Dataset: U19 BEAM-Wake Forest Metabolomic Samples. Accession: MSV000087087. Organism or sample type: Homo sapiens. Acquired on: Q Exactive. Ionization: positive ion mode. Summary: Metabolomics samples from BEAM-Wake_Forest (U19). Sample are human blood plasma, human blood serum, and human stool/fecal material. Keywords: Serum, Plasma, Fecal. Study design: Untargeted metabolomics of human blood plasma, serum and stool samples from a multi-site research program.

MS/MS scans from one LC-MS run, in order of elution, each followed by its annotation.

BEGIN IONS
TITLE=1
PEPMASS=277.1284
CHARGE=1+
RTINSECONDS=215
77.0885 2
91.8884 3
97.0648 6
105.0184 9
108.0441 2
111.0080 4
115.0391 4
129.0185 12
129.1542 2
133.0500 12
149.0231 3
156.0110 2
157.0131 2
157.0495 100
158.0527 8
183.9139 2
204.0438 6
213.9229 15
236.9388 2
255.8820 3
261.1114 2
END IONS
[M+H]+ of C12H20O7: Triethyl citrate, CCOC(=O)CC(O)(CC(=O)OCC)C(=O)OCC. Confidence 0.90.
Possible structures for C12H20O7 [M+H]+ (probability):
- Triethyl citrate, CCOC(=O)CC(O)(CC(=O)OCC)C(=O)OCC 0.90
- something else 0.10
Peaks:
- 97.0648: C6H9O+
- 105.0184: C3H5O4+
- 129.0185: C5H5O4+
- 133.0500: C5H9O4+
- 157.0495: C7H9O4+

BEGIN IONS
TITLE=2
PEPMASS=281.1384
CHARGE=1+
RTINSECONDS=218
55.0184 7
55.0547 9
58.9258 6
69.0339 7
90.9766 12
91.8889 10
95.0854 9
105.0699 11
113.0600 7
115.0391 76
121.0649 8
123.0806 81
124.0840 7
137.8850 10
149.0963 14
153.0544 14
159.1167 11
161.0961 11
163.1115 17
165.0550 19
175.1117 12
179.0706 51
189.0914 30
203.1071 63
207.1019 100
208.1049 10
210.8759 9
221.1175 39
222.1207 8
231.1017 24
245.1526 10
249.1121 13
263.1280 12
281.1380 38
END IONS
Tentative composition C15H21O5+. Confidence 0.89.
Peaks:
- 55.0184: C3H3O+
- 55.0547: C4H7+
- 69.0339: C4H5O+
- 95.0854: C7H11+
- 105.0699: C8H9+
- 113.0600: C6H9O2+
- 115.0391: C5H7O3+
- 121.0649: C8H9O+
- 123.0806: C8H11O+
- 149.0963: C10H13O+
- 153.0544: C8H9O3+
- 159.1167: C12H15+
- 161.0961: C11H13O+
- 163.1115: C11H15O+
- 165.0550: C9H9O3+
- 175.1117: C12H15O+
- 179.0706: C10H11O3+
- 189.0914: C12H13O2+ (C3H8O3 lost)
- 203.1071: C13H15O2+ (C2H6O3 lost)
- 207.1019: C12H15O3+ (C3H6O2 lost)
- 221.1175: C13H17O3+ (C2H4O2 lost)
- 231.1017: C14H15O3+ (CH6O2 lost)
- 249.1121: C14H17O4+ (CH4O lost)
- 263.1280: C15H19O4+ (H2O lost)
- 281.1380: precursor

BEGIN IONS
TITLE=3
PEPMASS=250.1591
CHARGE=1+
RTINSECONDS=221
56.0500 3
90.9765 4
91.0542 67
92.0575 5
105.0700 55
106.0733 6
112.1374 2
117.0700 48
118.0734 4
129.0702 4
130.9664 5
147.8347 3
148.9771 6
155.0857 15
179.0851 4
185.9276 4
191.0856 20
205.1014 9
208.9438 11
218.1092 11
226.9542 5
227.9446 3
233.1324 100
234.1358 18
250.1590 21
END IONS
Ion formula C18H20N+; adduct and structure open. Confidence 1.00.
Peaks:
- 91.0542: C7H7+
- 105.0700: C8H9+
- 117.0700: C9H9+
- 155.0857: C12H11+ (C6H9N lost)
- 179.0851: C14H11+ (C4H9N lost)
- 191.0856: C15H11+ (C3H9N lost)
- 205.1014: C16H13+ (C2H7N lost)
- 218.1092: C17H14+•
- 233.1324: C18H17+ (NH3 lost)
- 250.1590: precursor

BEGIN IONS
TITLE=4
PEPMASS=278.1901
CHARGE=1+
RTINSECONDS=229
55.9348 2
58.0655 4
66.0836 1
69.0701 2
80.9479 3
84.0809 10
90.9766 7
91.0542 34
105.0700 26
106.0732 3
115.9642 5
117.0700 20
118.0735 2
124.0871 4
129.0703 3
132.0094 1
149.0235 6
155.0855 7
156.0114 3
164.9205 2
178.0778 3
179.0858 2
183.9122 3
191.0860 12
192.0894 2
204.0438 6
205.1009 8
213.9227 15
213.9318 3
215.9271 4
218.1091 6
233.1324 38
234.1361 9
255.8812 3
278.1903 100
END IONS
Ion formula C20H24N+; adduct and structure open. Class: Dibenzocycloheptenes. Confidence 1.00.
Peaks:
- 58.0655: C3H8N+
- 69.0701: C5H9+
- 84.0809: C5H10N+
- 91.0542: C7H7+
- 105.0700: C8H9+
- 117.0700: C9H9+
- 129.0703: C10H9+
- 155.0855: C12H11+
- 179.0858: C14H11+ (C6H13N lost)
- 191.0860: C15H11+ (C5H13N lost)
- 205.1009: C16H13+ (C4H11N lost)
- 218.1091: C17H14+•
- 233.1324: C18H17+ (C2H7N lost)
- 278.1903: precursor

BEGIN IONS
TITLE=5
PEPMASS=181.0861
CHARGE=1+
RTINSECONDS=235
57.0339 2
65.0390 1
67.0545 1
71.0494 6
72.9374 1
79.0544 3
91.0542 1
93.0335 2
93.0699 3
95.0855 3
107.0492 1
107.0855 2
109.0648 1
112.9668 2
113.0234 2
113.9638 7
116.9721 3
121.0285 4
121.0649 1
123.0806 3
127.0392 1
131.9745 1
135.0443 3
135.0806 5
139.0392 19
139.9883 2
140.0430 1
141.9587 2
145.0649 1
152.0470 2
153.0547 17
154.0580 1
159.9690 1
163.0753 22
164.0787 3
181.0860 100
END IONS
Ion formula C10H13O3+; adduct and structure open. Confidence 1.00.
Peaks:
- 57.0339: C3H5O+
- 65.0390: C5H5+
- 67.0545: C5H7+
- 71.0494: C4H7O+
- 79.0544: C6H7+
- 91.0542: C7H7+ (C3H6O3 lost)
- 93.0335: C6H5O+ (C4H8O2 lost)
- 93.0699: C7H9+ (C3H4O3 lost)
- 95.0855: C7H11+ (C3H2O3 lost)
- 107.0492: C7H7O+ (C3H6O2 lost)
- 107.0855: C8H11+ (C2H2O3 lost)
- 113.0234: C5H5O3+ (C5H8 lost)
- 121.0285: C7H5O2+ (C3H8O lost)
- 121.0649: C8H9O+ (C2H4O2 lost)
- 123.0806: C8H11O+ (C2H2O2 lost)
- 135.0443: C8H7O2+ (C2H6O lost)
- 135.0806: C9H11O+ (CH2O2 lost)
- 139.0392: C7H7O3+ (C3H6 lost)
- 153.0547: C8H9O3+ (C2H4 lost)
- 163.0753: C10H11O2+ (H2O lost)
- 181.0860: precursor

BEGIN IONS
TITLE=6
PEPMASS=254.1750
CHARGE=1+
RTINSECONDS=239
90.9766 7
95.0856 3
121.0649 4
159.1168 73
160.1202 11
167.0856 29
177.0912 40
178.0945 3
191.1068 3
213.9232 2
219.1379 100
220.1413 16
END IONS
Likely formula C14H20O3 ([M+NH4]+, ion C14H24NO3+). Confidence 0.98.
Peaks:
- 121.0649: C8H9O+
- 159.1168: C12H15+ (C2H9NO3 lost)
- 177.0912: C11H13O2+ (C3H11NO lost)
- 219.1379: C14H19O2+ (H2O + NH3 lost)

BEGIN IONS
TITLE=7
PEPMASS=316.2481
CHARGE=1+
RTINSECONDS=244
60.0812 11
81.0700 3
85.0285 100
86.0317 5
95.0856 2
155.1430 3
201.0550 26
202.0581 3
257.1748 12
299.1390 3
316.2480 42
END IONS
acylcarnitine; CAR 10:0; C17H33NO4; [M+H]+.
Peaks:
- 60.0812: C3H10N+
- 85.0285: C4H5O2+
- 257.1748: C14H25O4+ (C3H9N lost)
- 316.2480: precursor

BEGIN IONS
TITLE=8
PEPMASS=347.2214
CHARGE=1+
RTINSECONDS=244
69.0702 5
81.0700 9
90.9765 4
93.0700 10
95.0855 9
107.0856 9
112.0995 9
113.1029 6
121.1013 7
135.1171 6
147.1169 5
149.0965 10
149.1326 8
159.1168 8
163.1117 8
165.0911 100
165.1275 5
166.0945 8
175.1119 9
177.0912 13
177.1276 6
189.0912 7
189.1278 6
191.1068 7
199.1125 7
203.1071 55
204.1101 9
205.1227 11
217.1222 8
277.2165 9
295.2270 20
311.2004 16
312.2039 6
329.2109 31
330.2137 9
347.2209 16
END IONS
Ion formula C21H31O4+; adduct and structure open. Confidence 1.00.
Peaks:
- 69.0702: C5H9+
- 81.0700: C6H9+
- 93.0700: C7H9+
- 95.0855: C7H11+
- 107.0856: C8H11+
- 121.1013: C9H13+
- 135.1171: C10H15+
- 147.1169: C11H15+
- 149.0965: C10H13O+
- 149.1326: C11H17+
- 159.1168: C12H15+
- 163.1117: C11H15O+
- 165.0911: C10H13O2+
- 165.1275: C11H17O+
- 175.1119: C12H15O+
- 177.0912: C11H13O2+
- 177.1276: C12H17O+
- 189.0912: C12H13O2+
- 189.1278: C13H17O+
- 191.1068: C12H15O2+
- 199.1125: C14H15O+
- 203.1071: C13H15O2+
- 205.1227: C13H17O2+
- 217.1222: C14H17O2+
- 277.2165: C18H29O2+ (C3H2O2 lost)
- 311.2004: C21H27O2+ (2 H2O lost)
- 329.2109: C21H29O3+ (H2O lost)
- 347.2209: precursor

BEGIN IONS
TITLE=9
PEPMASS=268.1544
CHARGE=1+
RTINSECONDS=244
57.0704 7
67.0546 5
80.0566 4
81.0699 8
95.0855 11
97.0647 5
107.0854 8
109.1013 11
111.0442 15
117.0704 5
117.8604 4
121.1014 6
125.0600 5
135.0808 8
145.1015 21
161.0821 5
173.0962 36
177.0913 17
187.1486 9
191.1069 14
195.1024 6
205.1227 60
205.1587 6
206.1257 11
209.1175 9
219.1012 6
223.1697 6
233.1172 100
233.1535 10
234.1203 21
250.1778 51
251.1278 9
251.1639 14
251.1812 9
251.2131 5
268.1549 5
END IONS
Likely formula C14H18O4 ([M+NH4]+, ion C14H22NO4+). Confidence 0.96.
Peaks:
- 57.0704: C4H9+
- 67.0546: C5H7+
- 81.0699: C6H9+
- 95.0855: C7H11+
- 97.0647: C6H9O+
- 107.0854: C8H11+
- 109.1013: C8H13+
- 111.0442: C6H7O2+
- 117.0704: C9H9+
- 121.1014: C9H13+
- 125.0600: C7H9O2+
- 135.0808: C9H11O+
- 145.1015: C11H13+
- 173.0962: C12H13O+ (C2H9NO3 lost)
- 177.0913: C11H13O2+ (C3H9NO2 lost)
- 191.1069: C12H15O2+ (C2H7NO2 lost)
- 195.1024: C11H15O3+ (C3H7NO lost)
- 205.1227: C13H17O2+ (CH5NO2 lost)
- 209.1175: C12H17O3+ (C2H5NO lost)
- 219.1012: C13H15O3+ (CH7NO lost)
- 233.1172: C14H17O3+ (H2O + NH3 lost)
- 251.1278: C14H19O4+ (NH3 lost)
- 268.1549: precursor

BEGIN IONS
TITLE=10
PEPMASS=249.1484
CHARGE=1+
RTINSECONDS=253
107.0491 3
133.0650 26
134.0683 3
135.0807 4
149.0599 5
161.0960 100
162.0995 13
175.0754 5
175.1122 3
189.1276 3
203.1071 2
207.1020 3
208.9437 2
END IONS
Ion formula C15H21O3+; adduct and structure open. Confidence 1.00.
Peaks:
- 133.0650: C9H9O+
- 135.0807: C9H11O+
- 149.0599: C9H9O2+
- 161.0960: C11H13O+ (C4H8O2 lost)
- 175.0754: C11H11O2+ (C4H10O lost)

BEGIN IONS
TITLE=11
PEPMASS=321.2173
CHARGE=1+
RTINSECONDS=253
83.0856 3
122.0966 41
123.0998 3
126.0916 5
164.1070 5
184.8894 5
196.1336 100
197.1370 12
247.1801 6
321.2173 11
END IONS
Likely formula C18H28N2O3 ([M+H]+, ion C18H29N2O3+). Confidence 0.86.
Peaks:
- 122.0966: C8H12N+
- 126.0916: C7H12NO+
- 164.1070: C10H14NO+
- 196.1336: C11H18NO2+
- 247.1801: C15H23N2O+ (C3H6O2 lost)
- 321.2173: precursor

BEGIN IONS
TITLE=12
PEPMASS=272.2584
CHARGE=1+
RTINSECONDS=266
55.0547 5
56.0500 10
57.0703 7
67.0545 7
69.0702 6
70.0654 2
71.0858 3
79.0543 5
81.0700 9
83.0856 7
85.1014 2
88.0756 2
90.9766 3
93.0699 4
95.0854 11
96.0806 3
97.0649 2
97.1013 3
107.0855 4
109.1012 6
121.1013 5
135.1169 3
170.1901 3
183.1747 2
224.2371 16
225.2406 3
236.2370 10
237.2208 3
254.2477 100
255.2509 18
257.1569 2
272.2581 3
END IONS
Level 3: related to SPB 17:1;O2, with -CH2 (-14.0157 Da). That gives C16H33NO2 ([M+H]+). Probably one CH2 fewer (demethylated form or lower homolog); the site is not known. Treat the relationship as a lead only.
Peaks:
- 55.0547: C4H7+
- 56.0500: C3H6N+
- 57.0703: C4H9+
- 67.0545: C5H7+
- 69.0702: C5H9+
- 70.0654: C4H8N+
- 71.0858: C5H11+
- 79.0543: C6H7+
- 81.0700: C6H9+
- 83.0856: C6H11+
- 85.1014: C6H13+
- 93.0699: C7H9+
- 95.0854: C7H11+
- 96.0806: C6H10N+
- 97.0649: C6H9O+
- 97.1013: C7H13+
- 107.0855: C8H11+
- 109.1012: C8H13+
- 121.1013: C9H13+
- 135.1169: C10H15+
- 224.2371: C15H30N+ (CH4O2 lost)
- 236.2370: C16H30N+ (2 H2O lost)
- 254.2477: C16H32NO+ (H2O lost)
- 272.2581: precursor

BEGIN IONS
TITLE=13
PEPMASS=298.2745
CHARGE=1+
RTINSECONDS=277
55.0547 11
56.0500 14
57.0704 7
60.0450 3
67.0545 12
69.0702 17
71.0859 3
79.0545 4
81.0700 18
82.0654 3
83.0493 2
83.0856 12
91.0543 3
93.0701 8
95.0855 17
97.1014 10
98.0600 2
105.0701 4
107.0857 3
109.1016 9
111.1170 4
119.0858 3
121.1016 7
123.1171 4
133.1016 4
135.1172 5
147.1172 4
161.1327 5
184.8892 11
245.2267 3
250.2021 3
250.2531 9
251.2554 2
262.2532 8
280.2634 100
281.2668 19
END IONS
Level 3: related to SPB 17:1;O2, with +C (+12.0000 Da). Ion C18H36NO2+, neutral C18H35NO2. Treat the relationship as a lead only.
Peaks:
- 55.0547: C4H7+
- 56.0500: C3H6N+
- 57.0704: C4H9+
- 60.0450: C2H6NO+
- 67.0545: C5H7+
- 69.0702: C5H9+
- 71.0859: C5H11+
- 79.0545: C6H7+
- 81.0700: C6H9+
- 82.0654: C5H8N+
- 83.0493: C5H7O+
- 83.0856: C6H11+
- 91.0543: C7H7+
- 93.0701: C7H9+
- 95.0855: C7H11+
- 97.1014: C7H13+
- 98.0600: C5H8NO+
- 105.0701: C8H9+
- 107.0857: C8H11+
- 109.1016: C8H13+
- 111.1170: C8H15+
- 119.0858: C9H11+
- 121.1016: C9H13+
- 123.1171: C9H15+
- 133.1016: C10H13+
- 135.1172: C10H15+
- 147.1172: C11H15+
- 161.1327: C12H17+
- 250.2531: C17H32N+ (CH4O2 lost)
- 262.2532: C18H32N+ (2 H2O lost)
- 280.2634: C18H34NO+ (H2O lost)

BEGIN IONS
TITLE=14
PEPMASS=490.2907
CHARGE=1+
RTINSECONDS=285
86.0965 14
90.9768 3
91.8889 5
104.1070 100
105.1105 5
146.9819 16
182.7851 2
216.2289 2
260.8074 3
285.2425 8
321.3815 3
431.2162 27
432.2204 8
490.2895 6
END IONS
[M+Na]+ of LPC 14:0, C22H46NO7P; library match, given at the level the spectrum supports.
Peaks:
- 86.0965: C5H12N+
- 104.1070: C5H14NO+
- 146.9819: C2H5NaO4P+
- 285.2425: C17H33O3+
- 431.2162: C19H37NaO7P+ (C3H9N lost)
- 490.2895: precursor

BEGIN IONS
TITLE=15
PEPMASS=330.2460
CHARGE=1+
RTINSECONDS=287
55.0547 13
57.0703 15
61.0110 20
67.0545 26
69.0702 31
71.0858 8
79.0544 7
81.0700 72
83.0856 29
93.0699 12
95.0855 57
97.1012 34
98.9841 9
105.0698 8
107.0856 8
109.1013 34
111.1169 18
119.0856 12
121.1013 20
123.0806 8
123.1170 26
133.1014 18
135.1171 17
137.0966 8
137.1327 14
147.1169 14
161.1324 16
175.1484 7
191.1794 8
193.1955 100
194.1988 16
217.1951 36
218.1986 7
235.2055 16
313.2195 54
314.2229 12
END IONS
Formula only (level 4): C18H35NO2S, [M+H]+.
Peaks:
- 55.0547: C4H7+
- 57.0703: C4H9+
- 61.0110: C2H5S+
- 67.0545: C5H7+
- 69.0702: C5H9+
- 71.0858: C5H11+
- 79.0544: C6H7+
- 81.0700: C6H9+
- 83.0856: C6H11+
- 93.0699: C7H9+
- 95.0855: C7H11+
- 97.1012: C7H13+
- 105.0698: C8H9+
- 107.0856: C8H11+
- 109.1013: C8H13+
- 111.1169: C8H15+
- 119.0856: C9H11+
- 121.1013: C9H13+
- 123.0806: C8H11O+
- 123.1170: C9H15+
- 133.1014: C10H13+
- 135.1171: C10H15+
- 137.0966: C9H13O+
- 137.1327: C10H17+
- 147.1169: C11H15+
- 161.1324: C12H17+
- 175.1484: C13H19+
- 191.1794: C14H23+
- 193.1955: C14H25+
- 217.1951: C16H25+
- 235.2055: C16H27O+ (C2H9NOS lost)
- 313.2195: C18H33O2S+ (NH3 lost)

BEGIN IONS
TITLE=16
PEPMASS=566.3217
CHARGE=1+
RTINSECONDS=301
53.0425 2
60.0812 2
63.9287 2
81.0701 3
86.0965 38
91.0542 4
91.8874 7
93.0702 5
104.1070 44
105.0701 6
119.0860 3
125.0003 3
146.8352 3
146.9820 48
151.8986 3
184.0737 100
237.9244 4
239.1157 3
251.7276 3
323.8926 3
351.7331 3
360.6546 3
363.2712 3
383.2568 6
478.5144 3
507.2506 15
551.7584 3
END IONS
Ion formula C28H50NNaO7P+; adduct and structure open. Confidence 0.95.
Peaks:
- 86.0965: C5H12N+
- 93.0702: C7H9+
- 104.1070: C5H14NO+
- 105.0701: C8H9+
- 146.9820: C2H5NaO4P+

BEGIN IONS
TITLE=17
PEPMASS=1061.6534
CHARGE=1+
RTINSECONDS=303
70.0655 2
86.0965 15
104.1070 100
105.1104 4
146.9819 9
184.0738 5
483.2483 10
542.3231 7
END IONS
Ion formula C52H100N2NaO14P2+; adduct and structure open. Class: Glycerophospholipids. Confidence 0.91.
Peaks:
- 86.0965: C5H12N+
- 104.1070: C5H14NO+
- 146.9819: C2H5NaO4P+

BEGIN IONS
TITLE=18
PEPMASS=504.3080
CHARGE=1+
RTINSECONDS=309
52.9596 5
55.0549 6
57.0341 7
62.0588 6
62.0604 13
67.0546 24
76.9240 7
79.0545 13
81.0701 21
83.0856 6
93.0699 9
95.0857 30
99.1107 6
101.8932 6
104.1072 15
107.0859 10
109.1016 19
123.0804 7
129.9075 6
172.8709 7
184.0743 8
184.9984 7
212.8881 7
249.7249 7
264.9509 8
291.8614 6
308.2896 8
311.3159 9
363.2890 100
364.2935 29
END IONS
Ion formula C25H47NO7P+; adduct and structure open. Class: Glycerophospholipids. Confidence 1.00.
Peaks:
- 55.0549: C4H7+
- 57.0341: C3H5O+
- 62.0604: C2H8NO+
- 67.0546: C5H7+
- 79.0545: C6H7+
- 81.0701: C6H9+
- 83.0856: C6H11+
- 93.0699: C7H9+
- 95.0857: C7H11+
- 104.1072: C5H14NO+
- 107.0859: C8H11+
- 109.1016: C8H13+
- 123.0804: C8H11O+
- 184.0743: C5H15NO4P+
- 363.2890: C23H39O3+
